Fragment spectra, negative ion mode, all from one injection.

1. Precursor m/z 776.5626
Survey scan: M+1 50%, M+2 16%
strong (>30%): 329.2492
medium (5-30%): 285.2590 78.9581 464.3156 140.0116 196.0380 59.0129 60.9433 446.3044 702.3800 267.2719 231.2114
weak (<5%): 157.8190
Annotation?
Likely formula C45H80NO7P ([M-H]-, ion C45H79NO7P-). Class: Glycerophospholipids. Estimated probability 0.99. Retention 11.5 min.
Peak formulas, by exact mass: 464.3156 C23H47NO6P-; 446.3044 C23H45NO5P-; 329.2492 C22H33O2-; 285.2590 C21H33-; 196.0380 C5H11NO5P-; 140.0116 C2H7NO4P-

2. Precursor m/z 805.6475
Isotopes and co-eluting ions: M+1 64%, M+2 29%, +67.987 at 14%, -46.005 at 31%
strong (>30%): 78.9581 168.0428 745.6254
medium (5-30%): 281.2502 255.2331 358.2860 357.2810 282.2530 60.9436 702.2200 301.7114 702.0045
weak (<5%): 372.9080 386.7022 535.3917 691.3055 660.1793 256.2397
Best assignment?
Lipid: SM 38:0;O2 (C43H89N2O6P, [M+HCOO]-). Retention 11.8 min.
Peak formulas, by exact mass: 745.6254 C42H86N2O6P-; 535.3917 C27H56N2O6P-; 357.2810 C24H37O2-; 281.2502 C18H33O2-; 255.2331 C16H31O2-; 168.0428 C4H11NO4P-

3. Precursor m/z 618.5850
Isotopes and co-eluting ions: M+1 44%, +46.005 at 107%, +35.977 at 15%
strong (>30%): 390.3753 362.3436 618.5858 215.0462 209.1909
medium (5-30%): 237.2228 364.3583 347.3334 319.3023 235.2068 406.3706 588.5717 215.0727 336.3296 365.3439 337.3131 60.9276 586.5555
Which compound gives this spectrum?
Likely formula C40H77NO3 ([M-H]-, ion C40H76NO3-). Class: Sphingolipids. Estimated probability 0.96. Retention 12.1 min.
Peak formulas, by exact mass: 618.5858 C40H76NO3- (precursor); 406.3706 C26H48NO2-; 390.3753 C26H48NO-; 365.3439 C24H45O2-; 362.3436 C24H44NO-; 347.3334 C24H43O-; 337.3131 C22H41O2-; 336.3296 C22H42NO-; 319.3023 C22H39O-; 237.2228 C16H29O-; 235.2068 C16H27O-

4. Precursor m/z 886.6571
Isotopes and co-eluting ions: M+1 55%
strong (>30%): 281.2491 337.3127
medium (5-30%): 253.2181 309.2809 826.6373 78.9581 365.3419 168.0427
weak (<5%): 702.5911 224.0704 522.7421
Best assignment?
Level 3: PC 18:1_22:1 | C48H92NO8P | [M+HCOO]-. Chain lengths come from the fragments; sn-positions and double-bond positions are open. Retention 12.0 min.
Peak formulas, by exact mass: 826.6373 C47H89NO8P-; 337.3127 C22H41O2-; 309.2809 C20H37O2-; 281.2491 C18H33O2-; 253.2181 C16H29O2-

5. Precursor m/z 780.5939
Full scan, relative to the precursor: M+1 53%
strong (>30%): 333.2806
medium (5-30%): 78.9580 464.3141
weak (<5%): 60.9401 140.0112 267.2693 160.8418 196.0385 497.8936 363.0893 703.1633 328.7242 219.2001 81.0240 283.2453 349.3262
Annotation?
Likely formula C45H84NO7P ([M-H]-, ion C45H83NO7P-). Estimated probability 0.98. Retention 12.1 min.
Peak formulas, by exact mass: 333.2806 C22H37O2-

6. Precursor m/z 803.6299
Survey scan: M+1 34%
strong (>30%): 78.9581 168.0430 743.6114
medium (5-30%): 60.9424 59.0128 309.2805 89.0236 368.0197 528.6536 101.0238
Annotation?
Lipid: SM 38:1;O2 (C43H87N2O6P, [M+HCOO]-). Retention 11.6 min.
Peak formulas, by exact mass: 743.6114 C42H84N2O6P-; 309.2805 C20H37O2-; 168.0430 C4H11NO4P-

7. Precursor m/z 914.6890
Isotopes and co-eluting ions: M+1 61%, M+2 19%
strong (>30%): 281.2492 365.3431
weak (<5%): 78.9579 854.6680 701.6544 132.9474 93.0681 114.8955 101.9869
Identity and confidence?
PC 18:1_24:1, C50H96NO8P, [M+HCOO]-; phosphatidylcholine by its class-specific fragments. Retention 12.5 min.
Peak formulas, by exact mass: 854.6680 C49H93NO8P-; 365.3431 C24H45O2-; 281.2492 C18H33O2-

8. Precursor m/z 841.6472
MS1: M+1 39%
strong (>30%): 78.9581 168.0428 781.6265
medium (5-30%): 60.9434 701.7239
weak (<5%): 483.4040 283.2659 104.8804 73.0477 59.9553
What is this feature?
Level 4: C47H90N2O8P-. Retention 11.7 min.
Peak formulas, by exact mass: 781.6265 C45H86N2O6P-; 168.0428 C8H8O4-•

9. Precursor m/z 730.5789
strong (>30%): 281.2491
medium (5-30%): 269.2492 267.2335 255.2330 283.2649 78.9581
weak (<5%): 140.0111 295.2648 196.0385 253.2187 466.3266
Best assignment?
Likely formula C41H82NO7P ([M-H]-, ion C41H81NO7P-). Class: Glycerophospholipids. Estimated probability 0.95. Retention 11.3 min.
Peak formulas, by exact mass: 283.2649 C18H35O2-; 281.2491 C18H33O2-; 269.2492 C17H33O2-; 267.2335 C17H31O2-; 255.2330 C16H31O2-

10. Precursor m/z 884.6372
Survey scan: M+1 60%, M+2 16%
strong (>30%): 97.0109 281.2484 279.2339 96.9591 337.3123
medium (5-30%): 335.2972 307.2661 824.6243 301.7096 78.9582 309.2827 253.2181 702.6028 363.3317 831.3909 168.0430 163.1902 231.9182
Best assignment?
Fragments are those of a phosphatidylcholine. Mass fits PC 40:3, C48H90NO8P, as [M+HCOO]-. Retention 11.5 min.
Peak formulas, by exact mass: 824.6243 C47H87NO8P-; 337.3123 C22H41O2-; 335.2972 C22H39O2-; 307.2661 C20H35O2-; 279.2339 C18H31O2-; 253.2181 C16H29O2-; 168.0430 C4H11NO4P-

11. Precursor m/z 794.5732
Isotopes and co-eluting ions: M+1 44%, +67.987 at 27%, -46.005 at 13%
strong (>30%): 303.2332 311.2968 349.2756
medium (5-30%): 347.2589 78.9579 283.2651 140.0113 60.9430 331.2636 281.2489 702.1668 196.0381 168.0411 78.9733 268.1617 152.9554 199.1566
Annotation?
PE 20:0_20:4, C45H82NO8P, [M-H]-; phosphatidylethanolamine by its class-specific fragments. Chain lengths come from the fragments; sn-positions and double-bond positions are open. Retention 11.6 min.
Peak formulas, by exact mass: 349.2756 C22H37O3-; 311.2968 C20H39O2-; 303.2332 C20H31O2-; 283.2651 C18H35O2-; 281.2489 C18H33O2-; 196.0381 C5H11NO5P-; 140.0113 C6H4O4-•

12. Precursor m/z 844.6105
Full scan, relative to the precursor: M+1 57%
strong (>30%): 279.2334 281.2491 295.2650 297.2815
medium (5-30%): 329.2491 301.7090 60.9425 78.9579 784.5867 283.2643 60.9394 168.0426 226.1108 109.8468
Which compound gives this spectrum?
[M+HCOO]- of PC 37:2, C45H86NO8P (rule-based lipid annotation). Only the total of carbons and double bonds is known. Retention 11.2 min.
Peak formulas, by exact mass: 784.5867 C44H83NO8P-; 329.2491 C22H33O2-; 297.2815 C19H37O2-; 295.2650 C19H35O2-; 283.2643 C18H35O2-; 281.2491 C18H33O2-; 279.2334 C18H31O2-

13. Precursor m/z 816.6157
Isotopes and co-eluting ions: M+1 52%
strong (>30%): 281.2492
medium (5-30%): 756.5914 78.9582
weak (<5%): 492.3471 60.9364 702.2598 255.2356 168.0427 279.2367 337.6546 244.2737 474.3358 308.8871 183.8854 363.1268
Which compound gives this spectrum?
Likely formula C44H86NO7P ([M+HCOO]-, ion C45H87NO9P-). Class: Glycerophospholipids. Estimated probability 0.95. Retention 11.2 min.
Peak formulas, by exact mass: 756.5914 C43H83NO7P-; 492.3471 C25H51NO6P-; 281.2492 C18H33O2-

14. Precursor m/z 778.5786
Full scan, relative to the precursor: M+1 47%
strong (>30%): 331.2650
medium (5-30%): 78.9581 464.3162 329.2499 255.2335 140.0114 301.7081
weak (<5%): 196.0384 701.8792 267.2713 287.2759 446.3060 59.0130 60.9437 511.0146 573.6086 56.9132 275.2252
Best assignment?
Lipid PE O-40:5 (C45H82NO7P, [M-H]-); chains and positions are not fixed. Estimated probability 0.94. Retention 11.7 min.
Peak formulas, by exact mass: 464.3162 C23H47NO6P-; 446.3060 C23H45NO5P-; 331.2650 C22H35O2-; 329.2499 C22H33O2-; 287.2759 C21H35-; 267.2713 C18H35O-; 255.2335 C16H31O2-; 196.0384 C5H11NO5P-; 140.0114 C2H7NO4P-

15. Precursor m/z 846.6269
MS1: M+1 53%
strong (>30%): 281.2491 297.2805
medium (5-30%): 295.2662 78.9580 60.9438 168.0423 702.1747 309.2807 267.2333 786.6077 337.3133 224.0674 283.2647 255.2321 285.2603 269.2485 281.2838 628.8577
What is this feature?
Lipid: PC 18:1_19:0 (C45H88NO8P, [M+HCOO]-). Retention 11.8 min.
Peak formulas, by exact mass: 786.6077 C44H85NO8P-; 337.3133 C22H41O2-; 309.2807 C20H37O2-; 297.2805 C19H37O2-; 295.2662 C19H35O2-; 285.2603 C21H33-; 283.2647 C18H35O2-; 281.2491 C18H33O2-; 267.2333 C17H31O2-

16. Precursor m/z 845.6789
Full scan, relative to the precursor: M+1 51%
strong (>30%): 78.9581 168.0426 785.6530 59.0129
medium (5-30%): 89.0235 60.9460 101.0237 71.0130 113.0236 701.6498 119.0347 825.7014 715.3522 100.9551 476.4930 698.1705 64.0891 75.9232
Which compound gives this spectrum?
Lipid: SM 41:1;O2 (C46H93N2O6P, [M+HCOO]-). Sum composition; the individual chains are not resolved. Retention 12.5 min.
Peak formulas, by exact mass: 168.0426 C8H8O4-•; 119.0347 C4H7O4-

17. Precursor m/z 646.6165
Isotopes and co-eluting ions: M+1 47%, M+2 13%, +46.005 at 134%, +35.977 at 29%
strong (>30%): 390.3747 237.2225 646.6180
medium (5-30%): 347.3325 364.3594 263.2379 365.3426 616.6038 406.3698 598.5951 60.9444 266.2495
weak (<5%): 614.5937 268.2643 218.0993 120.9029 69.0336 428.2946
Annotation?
The ion is C42H80NO3-. Class: Sphingolipids. Estimated probability 1.00. Retention 12.7 min.
Peak formulas, by exact mass: 646.6180 C42H80NO3- (precursor); 616.6038 C41H78NO2-; 598.5951 C41H76NO-; 406.3698 C26H48NO2-; 390.3747 C26H48NO-; 365.3426 C24H45O2-; 364.3594 C24H46NO-; 347.3325 C24H43O-; 266.2495 C17H32NO-; 237.2225 C16H29O-

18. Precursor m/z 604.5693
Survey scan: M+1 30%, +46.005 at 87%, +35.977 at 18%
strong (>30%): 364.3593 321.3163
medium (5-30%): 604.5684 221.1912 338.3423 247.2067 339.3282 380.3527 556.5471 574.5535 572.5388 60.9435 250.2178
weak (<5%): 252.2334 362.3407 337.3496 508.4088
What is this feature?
The ion is C39H74NO3-. Class: Sphingolipids. Estimated probability 0.94. Retention 12.0 min.
Peak formulas, by exact mass: 604.5684 C39H74NO3- (precursor); 556.5471 C38H70NO-; 364.3593 C24H46NO-; 339.3282 C22H43O2-; 321.3163 C22H41O-; 252.2334 C16H30NO-; 250.2178 C16H28NO-; 247.2067 C17H27O-; 221.1912 C15H25O-

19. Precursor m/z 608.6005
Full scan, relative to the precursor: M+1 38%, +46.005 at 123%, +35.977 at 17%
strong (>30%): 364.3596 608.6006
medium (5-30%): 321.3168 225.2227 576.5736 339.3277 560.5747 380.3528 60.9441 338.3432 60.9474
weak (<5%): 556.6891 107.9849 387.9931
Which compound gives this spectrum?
Lipid Cer 39:0;O2 (C39H79NO3, [M-H]-); chains and positions are not fixed. Estimated probability 0.95. Retention 12.6 min.
Peak formulas, by exact mass: 608.6006 C39H78NO3- (precursor); 576.5736 C38H74NO2-; 364.3596 C24H46NO-; 339.3277 C22H43O2-; 338.3432 C22H44NO-; 321.3168 C22H41O-; 225.2227 C15H29O-

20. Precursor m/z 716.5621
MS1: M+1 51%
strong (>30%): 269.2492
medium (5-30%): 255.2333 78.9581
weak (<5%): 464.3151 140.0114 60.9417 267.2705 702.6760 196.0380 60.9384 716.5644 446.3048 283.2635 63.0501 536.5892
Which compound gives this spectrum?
The ion is C40H79NO7P-. Estimated probability 1.00. Retention 12.1 min.
Peak formulas, by exact mass: 716.5644 C40H79NO7P- (precursor); 464.3151 C23H47NO6P-; 269.2492 C17H33O2-; 255.2333 C16H31O2-

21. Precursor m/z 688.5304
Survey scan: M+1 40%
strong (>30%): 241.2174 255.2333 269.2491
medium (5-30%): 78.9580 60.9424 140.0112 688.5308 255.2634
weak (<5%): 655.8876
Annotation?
Likely formula C38H76NO7P ([M-H]-, ion C38H75NO7P-). Class: Glycerophospholipids. Estimated probability 0.94. Retention 11.5 min.
Peak formulas, by exact mass: 688.5308 C38H75NO7P- (precursor); 269.2491 C17H33O2-; 255.2333 C16H31O2-; 241.2174 C15H29O2-

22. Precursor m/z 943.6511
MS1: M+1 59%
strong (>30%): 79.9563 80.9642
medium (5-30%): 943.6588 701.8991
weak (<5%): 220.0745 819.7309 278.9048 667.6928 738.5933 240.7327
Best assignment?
No confident match or formula. Retention 11.7 min.

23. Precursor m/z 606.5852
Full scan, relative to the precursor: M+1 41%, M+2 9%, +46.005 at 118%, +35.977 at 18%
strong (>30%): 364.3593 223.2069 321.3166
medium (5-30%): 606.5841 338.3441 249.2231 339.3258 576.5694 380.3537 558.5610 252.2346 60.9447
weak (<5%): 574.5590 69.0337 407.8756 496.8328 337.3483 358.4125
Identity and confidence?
The ion is C39H76NO3-. Class: Sphingolipids. Estimated probability 1.00. Retention 12.4 min.
Peak formulas, by exact mass: 606.5841 C39H76NO3- (precursor); 574.5590 C38H72NO2-; 380.3537 C24H46NO2-; 364.3593 C24H46NO-; 338.3441 C22H44NO-; 321.3166 C22H41O-; 252.2346 C16H30NO-; 249.2231 C17H29O-; 223.2069 C15H27O-

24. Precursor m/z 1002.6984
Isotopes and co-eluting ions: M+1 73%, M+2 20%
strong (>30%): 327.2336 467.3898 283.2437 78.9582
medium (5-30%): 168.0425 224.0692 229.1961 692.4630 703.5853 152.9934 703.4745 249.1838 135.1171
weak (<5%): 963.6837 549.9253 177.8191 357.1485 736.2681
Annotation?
The ion is C61H97NO8P-. Another ion of the same compound would help confirm this. Estimated probability 0.90. Retention 11.5 min.
Peak formulas, by exact mass: 703.4745 C41H68O7P-; 357.1485 C17H26O6P-; 327.2336 C22H31O2-; 283.2437 C21H31-; 224.0692 C11H12O5-•; 168.0425 C8H8O4-•

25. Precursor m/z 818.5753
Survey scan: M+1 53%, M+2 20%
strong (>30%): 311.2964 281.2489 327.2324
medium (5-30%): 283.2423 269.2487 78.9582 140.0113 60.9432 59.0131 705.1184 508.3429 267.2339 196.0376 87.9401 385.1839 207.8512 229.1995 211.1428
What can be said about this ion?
Fragments are those of a phosphatidylethanolamine. Mass fits PE 20:0_22:6, C47H82NO8P, as [M-H]-. Retention 11.3 min.
Peak formulas, by exact mass: 508.3429 C25H51NO7P-; 385.1839 C26H25O3-; 327.2324 C15H36O5P-; 311.2964 C20H39O2-; 281.2489 C18H33O2-; 269.2487 C17H33O2-; 267.2339 C17H31O2-; 140.0113 C6H4O4-•

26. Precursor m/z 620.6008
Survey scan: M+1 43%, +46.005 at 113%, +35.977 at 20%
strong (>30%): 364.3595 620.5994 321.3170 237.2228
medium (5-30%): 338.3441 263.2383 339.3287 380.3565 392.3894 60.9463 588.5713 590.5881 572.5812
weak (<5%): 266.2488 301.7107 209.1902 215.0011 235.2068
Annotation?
Tentative: Cer 40:1;O2 (C40H79NO3, [M-H]-). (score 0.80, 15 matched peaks). Retention 12.7 min.
Peak formulas, by exact mass: 620.5994 C40H78NO3- (precursor); 590.5881 C39H76NO2-; 572.5812 C39H74NO-; 364.3595 C24H46NO-; 339.3287 C22H43O2-; 338.3441 C22H44NO-; 321.3170 C22H41O-; 263.2383 C18H31O-; 237.2228 C16H29O-; 235.2068 C16H27O-

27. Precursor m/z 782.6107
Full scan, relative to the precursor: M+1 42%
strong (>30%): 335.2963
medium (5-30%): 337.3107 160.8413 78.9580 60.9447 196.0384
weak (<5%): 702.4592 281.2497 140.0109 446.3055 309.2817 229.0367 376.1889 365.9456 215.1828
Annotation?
Likely formula C45H86NO7P ([M-H]-, ion C45H85NO7P-). Estimated probability 0.96. Retention 12.5 min.
Peak formulas, by exact mass: 335.2963 C22H39O2-; 281.2497 C18H33O2-; 196.0384 C5H11NO5P-

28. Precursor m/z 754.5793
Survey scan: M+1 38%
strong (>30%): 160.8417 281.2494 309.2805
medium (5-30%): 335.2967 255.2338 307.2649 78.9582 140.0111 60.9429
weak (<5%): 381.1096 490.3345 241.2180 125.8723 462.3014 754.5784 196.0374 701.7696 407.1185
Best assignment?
No annotation. Retention 11.9 min.

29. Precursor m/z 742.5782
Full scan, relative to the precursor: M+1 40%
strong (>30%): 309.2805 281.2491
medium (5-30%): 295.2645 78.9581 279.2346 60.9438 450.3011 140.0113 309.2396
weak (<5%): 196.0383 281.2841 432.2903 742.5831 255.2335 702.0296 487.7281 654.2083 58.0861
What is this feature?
Likely formula C42H82NO7P ([M-H]-, ion C42H81NO7P-). Class: Glycerophospholipids. Estimated probability 0.97. Retention 12.2 min.
Peak formulas, by exact mass: 742.5831 C42H81NO7P- (precursor); 450.3011 C22H45NO6P-; 309.2805 C20H37O2-; 295.2645 C19H35O2-; 281.2491 C18H33O2-; 279.2346 C18H31O2-

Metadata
Source: Danio rerio
Instrument: Thermo Q Exactive HF-X Orbitrap
Method: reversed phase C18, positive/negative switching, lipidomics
Material: muscle
Genotype: tango2 mutant
Time: 4 weeks
Sample: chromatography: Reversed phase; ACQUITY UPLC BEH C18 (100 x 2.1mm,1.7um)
Study: Lipidomics of Tango2 Deficient and Wildtype Zebrafish Muscle Tissue
